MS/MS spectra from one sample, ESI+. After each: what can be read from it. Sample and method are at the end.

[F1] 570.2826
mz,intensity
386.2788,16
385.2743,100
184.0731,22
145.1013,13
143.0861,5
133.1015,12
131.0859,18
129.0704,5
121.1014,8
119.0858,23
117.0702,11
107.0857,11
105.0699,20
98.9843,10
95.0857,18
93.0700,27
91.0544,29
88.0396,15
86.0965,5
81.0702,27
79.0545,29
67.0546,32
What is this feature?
Level 3: C28H44NO9P | [M+H]+ | LPS 22:6 or isomer. Observed at 5.8 min.
Peak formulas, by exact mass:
- 91.0544: C7H7+
- 93.0700: C7H9+
- 95.0857: C7H11+
- 98.9843: H4O4P+
- 105.0699: C8H9+
- 107.0857: C8H11+
- 117.0702: C9H9+
- 119.0858: C9H11+
- 121.1014: C9H13+
- 129.0704: C10H9+
- 131.0859: C10H11+
- 133.1015: C10H13+
- 143.0861: C11H11+
- 145.1013: C11H13+
- 385.2743: C25H37O3+

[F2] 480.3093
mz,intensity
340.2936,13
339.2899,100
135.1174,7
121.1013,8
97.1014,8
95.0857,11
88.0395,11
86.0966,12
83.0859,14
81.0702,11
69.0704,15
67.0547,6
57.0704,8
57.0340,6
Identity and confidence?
Lipid: LPE 18:1 (C23H46NO7P, [M+H]+). The chain is known only by its carbons and double bonds. Observed at 6.2 min.
Peak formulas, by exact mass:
- 57.0340: C3H5O+
- 57.0704: C4H9+
- 67.0547: C5H7+
- 69.0704: C5H9+
- 81.0702: C6H9+
- 83.0859: C6H11+
- 88.0395: C3H6NO2+
- 95.0857: C7H11+
- 97.1014: C7H13+
- 121.1013: C9H13+
- 135.1174: C10H15+
- 339.2899: C21H39O3+

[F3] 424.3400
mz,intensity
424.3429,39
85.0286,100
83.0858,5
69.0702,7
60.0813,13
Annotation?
Composition C25H46NO4+; not identified further. (p = 1.00). Observed at 6.2 min.
Peak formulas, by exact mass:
- 60.0813: C3H10N+
- 69.0702: C5H9+
- 83.0858: C6H11+
- 85.0286: C4H5O2+
- 424.3429: precursor

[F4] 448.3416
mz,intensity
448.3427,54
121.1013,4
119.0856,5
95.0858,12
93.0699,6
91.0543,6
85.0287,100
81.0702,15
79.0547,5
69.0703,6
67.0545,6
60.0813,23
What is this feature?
C27H45NO4, seen as [M+H]+: CAR 20:4. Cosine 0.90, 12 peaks. Observed at 6.3 min.
Peak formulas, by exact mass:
- 60.0813: C3H10N+
- 67.0545: C5H7+
- 69.0703: C5H9+
- 79.0547: C6H7+
- 81.0702: C6H9+
- 85.0287: C4H5O2+
- 91.0543: C7H7+
- 93.0699: C7H9+
- 95.0858: C7H11+
- 119.0856: C9H11+
- 448.3427: precursor

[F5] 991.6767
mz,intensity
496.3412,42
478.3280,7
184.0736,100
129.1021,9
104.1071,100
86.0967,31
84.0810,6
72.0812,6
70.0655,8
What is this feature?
Composition C48H101N2O14P2+; not identified further. (p = 0.98). Observed at 6.2 min.
Peak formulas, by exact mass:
- 70.0655: C4H8N+
- 72.0812: C4H10N+
- 84.0810: C5H10N+
- 86.0967: C5H12N+
- 104.1071: C5H14NO+
- 129.1021: C6H13N2O+
- 184.0736: C5H15NO4P+
- 478.3280: C24H49NO6P+

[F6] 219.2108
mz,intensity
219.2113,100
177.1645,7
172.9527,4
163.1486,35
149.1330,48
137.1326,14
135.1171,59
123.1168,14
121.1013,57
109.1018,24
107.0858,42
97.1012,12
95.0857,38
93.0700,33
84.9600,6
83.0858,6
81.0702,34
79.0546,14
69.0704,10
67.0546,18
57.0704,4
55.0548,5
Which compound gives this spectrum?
Composition C16H27+; not identified further. (p = 1.00). Observed at 6.3 min.
Peak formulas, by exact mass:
- 55.0548: C4H7+
- 57.0704: C4H9+
- 67.0546: C5H7+
- 69.0704: C5H9+
- 79.0546: C6H7+
- 81.0702: C6H9+
- 83.0858: C6H11+
- 93.0700: C7H9+
- 95.0857: C7H11+
- 97.1012: C7H13+
- 107.0858: C8H11+
- 109.1018: C8H13+
- 121.1013: C9H13+ (C7H14 lost)
- 123.1168: C9H15+ (C7H12 lost)
- 135.1171: C10H15+ (C6H12 lost)
- 137.1326: C10H17+ (C6H10 lost)
- 149.1330: C11H17+ (C5H10 lost)
- 163.1486: C12H19+ (C4H8 lost)
- 177.1645: C13H21+ (C3H6 lost)
- 219.2113: precursor

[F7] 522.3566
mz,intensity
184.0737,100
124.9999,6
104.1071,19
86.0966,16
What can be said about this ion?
LPC 18:1, C26H52NO7P, [M+H]+; lysophosphatidylcholine by its class-specific fragments. Observed at 6.2 min.
Peak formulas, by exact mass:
- 86.0966: C5H12N+
- 104.1071: C5H14NO+
- 124.9999: C2H6O4P+
- 184.0737: C5H15NO4P+

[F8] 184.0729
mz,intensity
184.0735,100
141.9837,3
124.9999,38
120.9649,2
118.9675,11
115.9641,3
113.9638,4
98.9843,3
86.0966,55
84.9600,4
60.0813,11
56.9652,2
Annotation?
Composition C5H15NO4P+; not identified further. Class: Organonitrogen compounds. (p = 1.00). Observed at 6.1 min.
Peak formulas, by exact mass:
- 60.0813: C3H10N+
- 86.0966: C5H12N+ (H3PO4 lost)
- 98.9843: H4O4P+ (C5H11N lost)
- 124.9999: C2H6O4P+ (C3H9N lost)
- 184.0735: precursor

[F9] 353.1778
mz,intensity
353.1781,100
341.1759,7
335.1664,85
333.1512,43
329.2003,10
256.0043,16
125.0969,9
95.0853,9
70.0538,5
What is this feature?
Formula C20H21FN4O ([M+H]+), rings plus double bonds: 12. No structure assigned. Observed at 6.3 min.
Peak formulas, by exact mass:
- 95.0853: C7H11+
- 125.0969: C8H13O+
- 335.1664: C20H20FN4+ (H2O lost)
- 353.1781: precursor

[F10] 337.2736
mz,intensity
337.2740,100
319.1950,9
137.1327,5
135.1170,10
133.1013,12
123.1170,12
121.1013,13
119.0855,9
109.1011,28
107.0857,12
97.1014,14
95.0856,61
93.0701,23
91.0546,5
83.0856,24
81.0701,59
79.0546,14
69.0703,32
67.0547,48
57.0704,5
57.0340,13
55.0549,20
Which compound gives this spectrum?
Composition C21H37O3+; not identified further. (p = 1.00). Observed at 6.3 min.
Peak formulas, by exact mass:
- 55.0549: C4H7+
- 57.0340: C3H5O+
- 57.0704: C4H9+
- 67.0547: C5H7+
- 69.0703: C5H9+
- 79.0546: C6H7+
- 81.0701: C6H9+
- 83.0856: C6H11+
- 91.0546: C7H7+
- 93.0701: C7H9+
- 95.0856: C7H11+
- 97.1014: C7H13+
- 107.0857: C8H11+
- 109.1011: C8H13+
- 119.0855: C9H11+
- 121.1013: C9H13+
- 123.1170: C9H15+
- 133.1013: C10H13+
- 135.1170: C10H15+
- 137.1327: C10H17+
- 337.2740: precursor

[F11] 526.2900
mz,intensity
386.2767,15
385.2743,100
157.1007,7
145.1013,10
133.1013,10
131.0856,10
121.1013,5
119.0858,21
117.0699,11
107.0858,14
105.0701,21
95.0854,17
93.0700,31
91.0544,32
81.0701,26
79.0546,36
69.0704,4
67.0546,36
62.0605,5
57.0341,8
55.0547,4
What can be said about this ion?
Composition C27H45NO7P+; not identified further. Class: Glycerophospholipids. (p = 1.00). Observed at 5.9 min.
Peak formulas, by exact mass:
- 55.0547: C4H7+
- 57.0341: C3H5O+
- 62.0605: C2H8NO+
- 67.0546: C5H7+
- 69.0704: C5H9+
- 79.0546: C6H7+
- 81.0701: C6H9+
- 91.0544: C7H7+
- 93.0700: C7H9+
- 95.0854: C7H11+
- 105.0701: C8H9+
- 107.0858: C8H11+
- 117.0699: C9H9+
- 119.0858: C9H11+
- 121.1013: C9H13+
- 131.0856: C10H11+
- 133.1013: C10H13+
- 145.1013: C11H13+
- 157.1007: C12H13+
- 385.2743: C25H37O3+

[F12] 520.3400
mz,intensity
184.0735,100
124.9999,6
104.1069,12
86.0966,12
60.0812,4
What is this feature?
Fragments are those of a lysophosphatidylcholine. Mass fits LPC 18:2, C26H50NO7P, as [M+H]+. Double-bond position and branching are not determined. Observed at 5.7 min.
Peak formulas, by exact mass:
- 60.0812: C3H10N+
- 86.0966: C5H12N+
- 104.1069: C5H14NO+
- 124.9999: C2H6O4P+
- 184.0735: C5H15NO4P+

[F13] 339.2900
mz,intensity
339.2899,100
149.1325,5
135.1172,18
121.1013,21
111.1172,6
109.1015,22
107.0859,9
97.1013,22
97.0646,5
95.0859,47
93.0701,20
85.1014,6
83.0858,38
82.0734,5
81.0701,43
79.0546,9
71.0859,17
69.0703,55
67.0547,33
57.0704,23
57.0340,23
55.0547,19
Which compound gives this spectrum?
Composition C21H39O3+; not identified further. Class: Glycerolipids. (p = 1.00). Observed at 6.2 min.
Peak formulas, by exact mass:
- 55.0547: C4H7+
- 57.0340: C3H5O+
- 57.0704: C4H9+
- 67.0547: C5H7+
- 69.0703: C5H9+
- 71.0859: C5H11+
- 79.0546: C6H7+
- 81.0701: C6H9+
- 83.0858: C6H11+
- 85.1014: C6H13+
- 93.0701: C7H9+
- 95.0859: C7H11+
- 97.0646: C6H9O+
- 97.1013: C7H13+
- 107.0859: C8H11+
- 109.1015: C8H13+
- 111.1172: C8H15+
- 121.1013: C9H13+
- 135.1172: C10H15+
- 149.1325: C11H17+
- 339.2899: precursor

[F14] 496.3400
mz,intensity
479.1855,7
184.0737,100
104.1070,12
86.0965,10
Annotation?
lysophosphatidylcholine; LPC 16:0; C24H50NO7P; [M+H]+. The spectrum gives chain length, not branching or attachment site. Observed at 6.0 min.
Peak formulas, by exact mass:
- 86.0965: C5H12N+
- 104.1070: C5H14NO+
- 184.0737: C5H15NO4P+

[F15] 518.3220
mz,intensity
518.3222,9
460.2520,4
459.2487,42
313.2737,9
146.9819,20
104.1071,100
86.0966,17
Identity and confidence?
LPC 16:0, C24H50NO7P, [M+Na]+ (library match). Observed at 6.2 min.
Peak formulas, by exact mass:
- 86.0966: C5H12N+
- 104.1071: C5H14NO+
- 146.9819: C2H5NaO4P+
- 313.2737: C19H37O3+
- 459.2487: C21H41NaO7P+ (C3H9N lost)
- 518.3222: precursor

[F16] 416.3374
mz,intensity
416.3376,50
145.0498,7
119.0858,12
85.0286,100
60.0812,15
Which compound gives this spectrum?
Lipid: CAR 16:0;O (C23H45NO5, [M+H]+). Observed at 5.8 min.
Peak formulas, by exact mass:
- 60.0812: C3H10N+
- 85.0286: C4H5O2+
- 119.0858: C9H11+
- 145.0498: C6H9O4+
- 416.3376: precursor

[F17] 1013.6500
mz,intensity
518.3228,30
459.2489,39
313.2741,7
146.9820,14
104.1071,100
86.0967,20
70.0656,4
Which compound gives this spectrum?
Composition C48H100N2NaO14P2+; not identified further. (p = 0.99). Observed at 6.2 min.
Peak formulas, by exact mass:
- 70.0656: C4H8N+
- 86.0967: C5H12N+
- 104.1071: C5H14NO+
- 146.9820: C2H5NaO4P+

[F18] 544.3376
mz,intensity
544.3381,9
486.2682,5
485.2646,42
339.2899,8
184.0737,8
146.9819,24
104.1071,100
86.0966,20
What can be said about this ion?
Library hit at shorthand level: LPC 18:1 | C26H52NO7P | [M+Na]+. Observed at 6.3 min.
Peak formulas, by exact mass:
- 86.0966: C5H12N+
- 104.1071: C5H14NO+
- 146.9819: C2H5NaO4P+
- 339.2899: C21H39O3+
- 485.2646: C23H43NaO7P+ (C3H9N lost)
- 544.3381: precursor

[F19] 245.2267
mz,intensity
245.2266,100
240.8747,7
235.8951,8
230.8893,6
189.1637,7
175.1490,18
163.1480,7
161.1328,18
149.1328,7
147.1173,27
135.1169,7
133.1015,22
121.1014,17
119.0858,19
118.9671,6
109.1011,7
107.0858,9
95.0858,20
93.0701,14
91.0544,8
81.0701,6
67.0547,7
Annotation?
Composition C18H29+; not identified further. (p = 1.00). Observed at 6.4 min.
Peak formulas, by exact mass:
- 67.0547: C5H7+
- 81.0701: C6H9+
- 91.0544: C7H7+
- 93.0701: C7H9+
- 95.0858: C7H11+
- 107.0858: C8H11+
- 109.1011: C8H13+
- 119.0858: C9H11+
- 121.1014: C9H13+
- 133.1015: C10H13+
- 135.1169: C10H15+
- 147.1173: C11H15+ (C7H14 lost)
- 149.1328: C11H17+ (C7H12 lost)
- 161.1328: C12H17+ (C6H12 lost)
- 163.1480: C12H19+ (C6H10 lost)
- 175.1490: C13H19+ (C5H10 lost)
- 189.1637: C14H21+ (C4H8 lost)
- 245.2266: precursor

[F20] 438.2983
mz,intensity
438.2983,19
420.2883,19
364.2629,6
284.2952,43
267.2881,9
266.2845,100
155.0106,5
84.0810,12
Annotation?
[M+H]+ of LPE O-16:1, C21H44NO6P; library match, given at the level the spectrum supports. Observed at 6.3 min.
Peak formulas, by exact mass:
- 84.0810: C5H10N+
- 155.0106: C3H8O5P+
- 266.2845: C18H36N+
- 284.2952: C18H38NO+
- 364.2629: C18H39NO4P+ (C3H6O2 lost)
- 420.2883: C21H43NO5P+ (H2O lost)
- 438.2983: precursor

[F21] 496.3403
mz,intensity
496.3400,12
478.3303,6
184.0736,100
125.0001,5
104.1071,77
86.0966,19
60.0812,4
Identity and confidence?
Level 3: LPC 16:0 | C24H50NO7P | [M+H]+. Observed at 6.5 min.
Peak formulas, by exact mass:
- 60.0812: C3H10N+
- 86.0966: C5H12N+
- 104.1071: C5H14NO+
- 125.0001: C2H6O4P+
- 184.0736: C5H15NO4P+
- 478.3303: C24H49NO6P+ (H2O lost)
- 496.3400: precursor

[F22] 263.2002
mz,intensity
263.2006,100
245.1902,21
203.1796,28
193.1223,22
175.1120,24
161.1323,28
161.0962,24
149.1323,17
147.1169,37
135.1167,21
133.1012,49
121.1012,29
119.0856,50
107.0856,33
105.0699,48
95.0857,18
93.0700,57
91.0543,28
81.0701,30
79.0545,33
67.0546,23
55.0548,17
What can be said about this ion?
Composition C17H27O2+; not identified further. (p = 1.00). Observed at 5.7 min.
Peak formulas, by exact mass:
- 55.0548: C4H7+
- 67.0546: C5H7+
- 79.0545: C6H7+
- 81.0701: C6H9+
- 91.0543: C7H7+
- 93.0700: C7H9+
- 95.0857: C7H11+
- 105.0699: C8H9+
- 107.0856: C8H11+
- 119.0856: C9H11+
- 121.1012: C9H13+
- 133.1012: C10H13+
- 135.1167: C10H15+
- 147.1169: C11H15+
- 149.1323: C11H17+
- 161.0962: C11H13O+
- 161.1323: C12H17+
- 175.1120: C12H15O+ (C5H12O lost)
- 193.1223: C12H17O2+ (C5H10 lost)
- 203.1796: C15H23+ (C2H4O2 lost)
- 245.1902: C17H25O+ (H2O lost)
- 263.2006: precursor

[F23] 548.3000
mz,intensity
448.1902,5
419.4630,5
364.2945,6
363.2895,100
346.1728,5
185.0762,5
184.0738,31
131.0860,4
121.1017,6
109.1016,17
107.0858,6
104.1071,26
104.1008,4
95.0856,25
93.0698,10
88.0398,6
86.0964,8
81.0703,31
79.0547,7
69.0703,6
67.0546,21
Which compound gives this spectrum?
[M+H]+ of LPS 20:3, C26H46NO9P. (p = 0.92). Observed at 6.1 min.
Peak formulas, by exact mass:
- 67.0546: C5H7+
- 69.0703: C5H9+
- 79.0547: C6H7+
- 81.0703: C6H9+
- 86.0964: C5H12N+
- 88.0398: C3H6NO2+
- 93.0698: C7H9+
- 95.0856: C7H11+
- 104.1071: C5H14NO+
- 107.0858: C8H11+
- 109.1016: C8H13+
- 121.1017: C9H13+
- 131.0860: C10H11+
- 184.0738: C5H15NO4P+
- 363.2895: C23H39O3+

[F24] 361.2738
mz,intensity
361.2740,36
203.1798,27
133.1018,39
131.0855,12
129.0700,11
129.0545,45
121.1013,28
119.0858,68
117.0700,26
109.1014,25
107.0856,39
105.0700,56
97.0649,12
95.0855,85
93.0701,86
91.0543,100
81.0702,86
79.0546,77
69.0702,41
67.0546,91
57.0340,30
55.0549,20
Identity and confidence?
Composition C23H37O3+; not identified further. (p = 1.00). Observed at 5.9 min.
Peak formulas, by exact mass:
- 55.0549: C4H7+
- 57.0340: C3H5O+
- 67.0546: C5H7+
- 69.0702: C5H9+
- 79.0546: C6H7+
- 81.0702: C6H9+
- 91.0543: C7H7+
- 93.0701: C7H9+
- 95.0855: C7H11+
- 97.0649: C6H9O+
- 105.0700: C8H9+
- 107.0856: C8H11+
- 109.1014: C8H13+
- 117.0700: C9H9+
- 119.0858: C9H11+
- 121.1013: C9H13+
- 129.0545: C6H9O3+
- 129.0700: C10H9+
- 131.0855: C10H11+
- 133.1018: C10H13+
- 203.1798: C15H23+
- 361.2740: precursor

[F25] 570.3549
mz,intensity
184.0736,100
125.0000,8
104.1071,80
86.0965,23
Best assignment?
Likely formula C30H52NO7P ([M+H]+, ion C30H53NO7P+). (p = 0.98). Observed at 6.2 min.
Peak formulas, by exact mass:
- 86.0965: C5H12N+
- 104.1071: C5H14NO+
- 125.0000: C2H6O4P+
- 184.0736: C5H15NO4P+

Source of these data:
Species: Mus musculus
MS platform: Q Exactive
Sample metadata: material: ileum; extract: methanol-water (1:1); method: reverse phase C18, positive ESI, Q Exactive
Dataset: ABX 3D Mouse Plates 1-16
Tags: 3DMouse
